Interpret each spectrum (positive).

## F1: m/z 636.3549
81.070 ... 20 = C6H9+; 83.086 ... 25 = C6H11+; 93.070 ... 16 = C7H9+; 95.050 ... 12; 95.086 ... 32 = C7H11+; 97.066 ... 13; 97.102 ... 38 = C7H13+; 99.046 ... 12; 105.070 ... 13 = C8H9+; 107.087 ... 26; 109.065 ... 14 = C7H9O+; 109.101 ... 22 = C8H13+; 111.081 ... 23 = C7H11O+; 119.087 ... 18; 121.102 ... 15 = C9H13+; 123.081 ... 18 = C8H11O+; 125.096 ... 65 = C8H13O+; 133.103 ... 12; 135.080 ... 14 = C9H11O+; 141.091 ... 14 = C8H13O2+; 153.091 ... 17 = C9H13O2+; 165.093 ... 12; 171.104 ... 18 = C12H13N+•; 173.117 ... 18 = C9H17O3+; 175.099 ... 18 = C11H13NO+•; 189.112 ... 69 = C9H17O4+; 213.112 ... 28 = C11H17O4+; 227.128 ... 100 = C12H19O4+; 228.134 ... 19; 245.138 ... 31 = C12H21O5+; 251.129 ... 13 = C14H19O4+; 401.225 ... 16; 413.215 ... 21; 415.233 ... 24 = C21H35O8+; 431.227 ... 29 = C21H35O9+; 555.319 ... 20 = C29H47O10+ (CH7NO3 lost)
Assignment: C30H54NO13+; most likely C30H50O13 as [M+NH4]+. No structure assigned. It comes off at 4.5 min.

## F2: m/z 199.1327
79.055 ... 20 = C6H7+; 81.070 ... 12 = C6H9+; 83.086 ... 37 = C6H11+; 93.070 ... 14 = C7H9+; 97.102 ... 100 = C7H13+; 98.105 ... 9; 107.086 ... 41 = C8H11+ (C3H8O3 lost); 108.089 ... 5; 111.081 ... 4 = C7H11O+ (C4H8O2 lost); 125.096 ... 67 = C8H13O+ (C3H6O2 lost); 126.099 ... 8; 135.080 ... 14 = C9H11O+ (C2H8O2 lost); 153.091 ... 5 = C9H13O2+ (C2H6O lost)
Assignment: Ion formula C11H19O3+; adduct and structure open. It comes off at 4.0 min.
Structure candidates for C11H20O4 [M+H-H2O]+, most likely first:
30% azelaic acid monoethyl ester, CCOC(=O)CCCCCCCC(=O)O
70% other

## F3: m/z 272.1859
81.070 ... 6 = C6H9+; 95.086 ... 10 = C7H11+; 109.101 ... 10 = C8H13+; 139.075 ... 5 = C8H11O2+; 149.133 ... 5 = C11H17+; 151.148 ... 6 = C11H19+; 195.138 ... 100 = C12H19O2+ (C2H7NO2 lost); 196.141 ... 17; 255.159 ... 63 = C14H23O4+ (NH3 lost); 256.162 ... 12
Assignment: C14H26NO4+; most likely C14H22O4 as [M+NH4]+. No structure assigned. It comes off at 4.3 min.
Structure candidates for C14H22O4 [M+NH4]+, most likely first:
17% CCC1(C(C)C)OC(=O)C(=C(C)OC(C)=O)C1C
6% CC(C)(C)CC(C)(C)C1=CC(=O)OC1CC(=O)O
5% CCC1(CC)OC(=O)C(=C(C)OC(C)=O)C1(C)C
72% other

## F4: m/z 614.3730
79.055 ... 14 = C6H7+; 81.071 ... 17 = C6H9+; 83.050 ... 13 = C5H7O+; 83.086 ... 12 = C6H11+; 85.029 ... 33 = C4H5O2+; 89.061 ... 18; 93.071 ... 21; 95.051 ... 18; 95.086 ... 22 = C7H11+; 97.065 ... 13 = C6H9O+; 97.102 ... 14 = C7H13+; 99.046 ... 24; 107.086 ... 26 = C8H11+; 109.065 ... 19 = C7H9O+; 109.102 ... 17 = C8H13+; 111.081 ... 15 = C7H11O+; 119.087 ... 16; 121.101 ... 22 = C9H13+; 123.081 ... 21 = C8H11O+; 125.096 ... 39 = C8H13O+; 127.039 ... 15 = C6H7O3+; 133.103 ... 14; 143.107 ... 21 = C8H15O2+; 145.051 ... 24; 149.098 ... 14; 151.075 ... 17 = C9H11O2+; 153.091 ... 18 = C9H13O2+; 163.060 ... 47 = C6H11O5+; 167.073 ... 12 = C12H9N+•; 167.109 ... 13; 189.114 ... 13 = C12H15NO+•; 219.210 ... 24 = C16H27+; 227.131 ... 19 = C15H17NO+•; 237.221 ... 37 = C16H29O+; 255.232 ... 100 = C16H31O2+; 256.239 ... 18
Assignment: Ion formula C28H56NO13+; adduct and structure open. It comes off at 4.1 min.

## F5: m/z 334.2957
79.055 ... 10 = C6H7+; 81.070 ... 37 = C6H9+; 83.086 ... 15 = C6H11+; 85.065 ... 16 = C5H9O+; 93.071 ... 21; 95.086 ... 44 = C7H11+; 97.103 ... 13; 99.045 ... 10 = C5H7O2+; 99.081 ... 12 = C6H11O+; 102.055 ... 24 = C4H8NO2+; 105.070 ... 10 = C8H9+; 107.086 ... 25 = C8H11+; 109.066 ... 10; 109.102 ... 32 = C8H13+; 111.081 ... 14 = C7H11O+; 119.087 ... 16; 120.067 ... 13; 121.102 ... 21 = C9H13+; 123.081 ... 13 = C8H11O+; 123.117 ... 14 = C9H15+; 125.096 ... 20 = C8H13O+; 131.086 ... 10 = C10H11+; 133.101 ... 18 = C10H13+; 135.117 ... 14 = C10H15+; 145.101 ... 14 = C11H13+; 147.117 ... 14 = C11H15+; 149.096 ... 12 = C10H13O+; 151.114 ... 14; 159.117 ... 10 = C12H15+; 173.120 ... 16; 280.264 ... 32 = C18H34NO+ (3 H2O lost); 298.274 ... 32 = C18H36NO2+ (2 H2O lost); 316.284 ... 100 = C18H38NO3+ (H2O lost); 317.211 ... 22; 317.288 ... 27; 334.295 ... 97 = precursor
Assignment: Best ion formula, uncertain: C18H40NO4+. It comes off at 4.6 min.

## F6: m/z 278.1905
81.070 ... 5 = C6H9+; 84.081 ... 8 = C5H10N+; 85.029 ... 7; 91.055 ... 30 = C7H7+; 92.058 ... 3; 93.070 ... 5 = C7H9+; 95.086 ... 7 = C7H11+; 97.065 ... 3; 105.070 ... 28 = C8H9+; 107.086 ... 6 = C8H11+; 109.066 ... 4; 109.102 ... 4 = C8H13+; 111.081 ... 3; 117.070 ... 24 = C9H9+; 119.087 ... 4; 121.103 ... 5; 123.081 ... 4; 125.096 ... 3; 133.103 ... 4; 135.081 ... 3; 135.118 ... 4; 149.023 ... 6; 149.133 ... 3 = C11H17+; 155.085 ... 7 = C12H11+; 179.085 ... 3 = C14H11+ (C6H13N lost); 191.085 ... 13 = C15H11+ (C5H13N lost); 192.092 ... 3; 205.102 ... 5 = C16H13+ (C4H11N lost); 218.109 ... 6 = C17H14+•; 233.132 ... 40 = C18H17+ (C2H7N lost); 234.135 ... 10; 239.125 ... 18; 259.172 ... 6; 260.175 ... 3; 261.187 ... 3; 278.190 ... 100 = precursor
Assignment: Ion formula C20H24N+; adduct and structure open. Likely class: Dibenzocycloheptenes. It comes off at 4.0 min.

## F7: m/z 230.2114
76.076 ... 100 = C3H10NO+; 81.070 ... 5 = C6H9+; 85.102 ... 6 = C6H13+; 95.086 ... 6 = C7H11+; 155.143 ... 5 = C10H19O+ (C3H9NO lost); 212.201 ... 23 = C13H26NO+ (H2O lost); 213.185 ... 5 = C13H25O2+ (NH3 lost); 230.211 ... 19 = precursor
Assignment: C13H28NO2+; most likely C13H27NO2 as [M+H]+. No structure assigned. Likely class: Fatty Acyls. It comes off at 4.4 min.
Structure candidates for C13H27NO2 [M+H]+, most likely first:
38% N-(2-hydroxypropyl)decanamide, CCCCCCCCCC(=O)NCC(C)O
62% other

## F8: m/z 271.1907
81.070 ... 85 = C6H9+; 82.074 ... 7; 83.086 ... 7 = C6H11+; 93.070 ... 4 = C7H9+; 95.086 ... 100 = C7H11+; 96.089 ... 9; 109.101 ... 7 = C8H13+; 117.055 ... 11; 133.101 ... 5 = C10H13+; 137.132 ... 67 = C10H17+; 138.136 ... 9; 155.143 ... 35 = C10H19O+; 156.146 ... 4; 271.190 ... 9 = precursor
Assignment: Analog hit: FA 12:1;O | [M+H]+ | delta +56.0262 | +C3H4O. Likely C15H26O4, observed as [M+H]+. The formula is firmer than the structure. It comes off at 4.4 min.

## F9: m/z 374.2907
81.070 ... 20 = C6H9+; 93.071 ... 16; 95.050 ... 12 = C6H7O+; 95.086 ... 24 = C7H11+; 99.044 ... 18 = C5H7O2+; 99.081 ... 32 = C6H11O+; 107.086 ... 24 = C8H11+; 109.065 ... 16 = C7H9O+; 109.102 ... 43 = C8H13+; 111.082 ... 13; 119.086 ... 15 = C9H11+; 121.101 ... 16 = C9H13+; 123.081 ... 16 = C8H11O+; 125.096 ... 28 = C8H13O+; 133.103 ... 16; 135.080 ... 15 = C9H11O+; 137.060 ... 12 = C8H9O2+; 137.096 ... 17 = C9H13O+; 139.112 ... 16 = C9H15O+; 142.123 ... 38 = C8H16NO+; 145.101 ... 12 = C11H13+; 149.096 ... 17 = C10H13O+; 153.093 ... 16; 155.106 ... 48 = C9H15O2+; 160.133 ... 59 = C8H18NO2+; 173.117 ... 96 = C9H17O3+; 183.102 ... 12 = C10H15O3+; 193.122 ... 21 = C12H17O2+; 196.136 ... 19; 201.148 ... 100 = C11H21O3+; 202.152 ... 12; 239.163 ... 30; 242.175 ... 23 = C13H24NO3+; 260.185 ... 21 = C13H26NO4+; 356.279 ... 12 = C20H38NO4+ (H2O lost); 374.290 ... 97 = precursor
Assignment: Best ion formula, uncertain: C20H40NO5+. It comes off at 4.1 min.

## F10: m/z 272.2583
83.086 ... 1 = C6H11+; 85.102 ... 2 = C6H13+; 104.071 ... 21; 106.087 ... 1; 117.055 ... 20; 272.258 ... 100 = precursor
Assignment: Ion formula C16H34NO2+; adduct and structure open. It comes off at 4.6 min.

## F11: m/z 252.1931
81.071 ... 7 = C6H9+; 83.086 ... 3 = C6H11+; 85.065 ... 3 = C5H9O+; 91.056 ... 2; 93.070 ... 5 = C7H9+; 95.086 ... 11 = C7H11+; 97.065 ... 3 = C6H9O+; 97.102 ... 3 = C7H13+; 99.081 ... 3 = C6H11O+; 105.070 ... 3 = C8H9+; 107.086 ... 6 = C8H11+; 109.029 ... 3; 109.065 ... 3 = C7H9O+; 109.101 ... 8 = C8H13+; 111.081 ... 4 = C7H11O+; 119.086 ... 4 = C9H11+; 121.101 ... 4 = C9H13+; 123.080 ... 2 = C8H11O+; 123.117 ... 3 = C9H15+; 125.096 ... 5 = C8H13O+; 133.101 ... 6 = C10H13+; 135.117 ... 5 = C10H15+; 137.096 ... 2 = C9H13O+; 147.117 ... 3 = C11H15+; 151.112 ... 3 = C10H15O+; 161.096 ... 6; 161.132 ... 3 = C12H17+ (CH10NNaO2 lost); 179.107 ... 3; 189.164 ... 2; 191.179 ... 3; 196.061 ... 3; 217.195 ... 4; 224.091 ... 3; 235.169 ... 4; 235.205 ... 3; 252.193 ... 100 = precursor
Assignment: C13H27NNaO2+; most likely C13H27NO2 as [M+Na]+. No structure assigned. Likely class: Fatty Acyls. This ion alone may not settle the call. It comes off at 4.4 min.

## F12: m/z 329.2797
81.070 ... 5 = C6H9+; 95.086 ... 6 = C7H11+; 186.185 ... 4 = C11H24NO+; 226.216 ... 100 = C14H28NO+; 227.220 ... 19
Assignment: Ion formula C18H37N2O3+; adduct and structure open. It comes off at 4.0 min.
Structure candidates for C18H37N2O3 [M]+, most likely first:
30% carboxymethyl-dimethyl-[3-(undecanoylamino)propyl]azanium, CCCCCCCCCCC(=O)NCCC[N+](C)(C)CC(=O)O
70% other

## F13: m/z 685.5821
240.232 ... 100 = C15H30NO+; 241.235 ... 18; 343.295 ... 11 = C19H39N2O3+
Assignment: Ion formula C38H77N4O6+; adduct and structure open. It comes off at 4.3 min.
Structure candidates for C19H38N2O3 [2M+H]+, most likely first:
30% Lauramidopropyl betaine, CCCCCCCCCCCC(=O)NCCC[N+](C)(C)CC(=O)[O-]
70% other

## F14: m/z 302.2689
81.070 ... 7 = C6H9+; 82.066 ... 5 = C5H8N+; 83.086 ... 4 = C6H11+; 95.086 ... 10 = C7H11+; 109.101 ... 6 = C8H13+; 137.060 ... 4; 236.237 ... 23 = C16H30N+ (CH6O3 lost); 237.240 ... 4; 246.221 ... 9; 248.237 ... 8 = C17H30N+ (3 H2O lost); 264.232 ... 15; 266.248 ... 100 = C17H32NO+ (2 H2O lost); 267.251 ... 22; 284.258 ... 7 = C17H34NO2+ (H2O lost)
Assignment: C17H36NO3+; most likely C17H35NO3 as [M+H]+. No structure assigned. It comes off at 4.3 min.

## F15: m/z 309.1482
91.055 ... 8 = C7H7+; 93.070 ... 6 = C7H9+; 105.070 ... 13 = C8H9+; 107.049 ... 41 = C7H7O+; 117.070 ... 7 = C9H9+; 119.049 ... 6 = C8H7O+; 119.086 ... 6 = C9H11+; 121.065 ... 6 = C8H9O+; 129.070 ... 6 = C10H9+; 131.049 ... 13 = C9H7O+; 131.086 ... 9 = C10H11+; 133.065 ... 45 = C9H9O+; 137.060 ... 57 = C8H9O2+; 147.044 ... 19 = C9H7O2+; 147.080 ... 18 = C10H11O+; 149.060 ... 7 = C9H9O2+; 157.065 ... 11 = C11H9O+; 157.101 ... 7 = C12H13+; 161.060 ... 35 = C10H9O2+; 162.067 ... 55 = C10H10O2+•; 163.075 ... 15 = C10H11O2+; 171.080 ... 9 = C12H11O+; 175.075 ... 8 = C11H11O2+; 185.096 ... 21 = C13H13O+; 187.075 ... 6 = C12H11O2+; 201.091 ... 8 = C13H13O2+; 207.080 ... 9 = C15H11O+; 215.106 ... 6 = C14H15O2+ (C6H6O lost); 229.086 ... 19 = C14H13O3+ (C6H8 lost); 235.075 ... 43 = C16H11O2+ (C4H10O lost); 236.079 ... 9; 249.127 ... 12 = C18H17O+ (C2H4O2 lost); 255.101 ... 17 = C16H15O3+ (C4H6 lost); 267.101 ... 21 = C17H15O3+ (C3H6 lost); 277.122 ... 19 = C19H17O2+ (CH4O lost); 309.148 ... 100 = precursor
Assignment: Ion formula C20H21O3+; adduct and structure open. It comes off at 4.6 min.

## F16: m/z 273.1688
79.055 ... 8 = C6H7+; 81.070 ... 8 = C6H9+; 93.070 ... 10 = C7H9+; 95.086 ... 7 = C7H11+; 107.049 ... 4 = C7H7O+; 107.086 ... 6 = C8H11+; 111.117 ... 8 = C8H15+; 119.086 ... 7 = C9H11+; 121.101 ... 46 = C9H13+; 122.105 ... 5; 131.086 ... 4 = C10H11+; 135.117 ... 14 = C10H15+; 139.076 ... 4 = C8H11O2+; 139.112 ... 27 = C9H15O+; 145.101 ... 12 = C11H13+; 149.096 ... 5 = C10H13O+; 163.112 ... 28 = C11H15O+; 173.096 ... 4 = C12H13O+; 181.122 ... 10 = C11H17O2+ (C3H8O3 lost); 185.117 ... 8 = C10H17O3+ (C4H8O2 lost); 191.107 ... 7 = C12H15O2+ (C2H10O3 lost); 227.128 ... 24 = C12H19O4+ (C2H6O lost); 245.138 ... 100 = C12H21O5+ (C2H4 lost); 246.142 ... 16
Assignment: C14H25O5+; most likely C14H24O5 as [M+H]+. No structure assigned. It comes off at 4.1 min.

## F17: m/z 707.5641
126.053 ... 20 = C4H9NNaO2+; 240.232 ... 10 = C15H30NO+; 262.214 ... 21; 307.271 ... 24; 308.275 ... 5; 365.277 ... 100; 366.280 ... 23
Assignment: Ion formula C38H76N4NaO6+; adduct and structure open. Likely class: Carboxylic acids and derivatives. It comes off at 4.3 min.

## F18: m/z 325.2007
79.055 ... 38 = C6H7+; 81.071 ... 79 = C6H9+; 83.086 ... 37 = C6H11+; 93.070 ... 68 = C7H9+; 95.050 ... 36 = C6H7O+; 95.086 ... 100 = C7H11+; 97.065 ... 32 = C6H9O+; 97.103 ... 30; 99.044 ... 34 = C5H7O2+; 99.081 ... 69; 105.071 ... 31; 107.086 ... 68 = C8H11+; 109.065 ... 41 = C7H9O+; 109.101 ... 77 = C8H13+; 111.081 ... 52 = C7H11O+; 119.086 ... 45 = C9H11+; 121.101 ... 66 = C9H13+; 123.081 ... 48 = C8H11O+; 125.096 ... 44 = C8H13O+; 133.101 ... 39 = C10H13+; 135.081 ... 30 = C9H11O+; 135.117 ... 47 = C10H15+; 137.096 ... 68 = C9H13O+; 145.101 ... 35 = C11H13+; 147.117 ... 33 = C11H15+; 149.096 ... 35 = C10H13O+; 151.112 ... 36 = C10H15O+; 153.091 ... 30 = C9H13O2+; 191.107 ... 33 = C12H15O2+; 209.120 ... 39; 273.184 ... 42; 289.184 ... 41; 291.195 ... 97; 307.195 ... 33; 309.205 ... 34; 325.205 ... 50 = precursor
Assignment: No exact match. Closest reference: FA 18:3;O2 ([M+H-H2O]+ 293.2111), shifted by +31.9898 (+O2). Ion formula C18H29O5+. The scaffold is a hypothesis. It comes off at 4.5 min.

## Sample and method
Organism or sample type: Homo sapiens
Mass spectrometer: Q Exactive
This injection: material: skin swab
Data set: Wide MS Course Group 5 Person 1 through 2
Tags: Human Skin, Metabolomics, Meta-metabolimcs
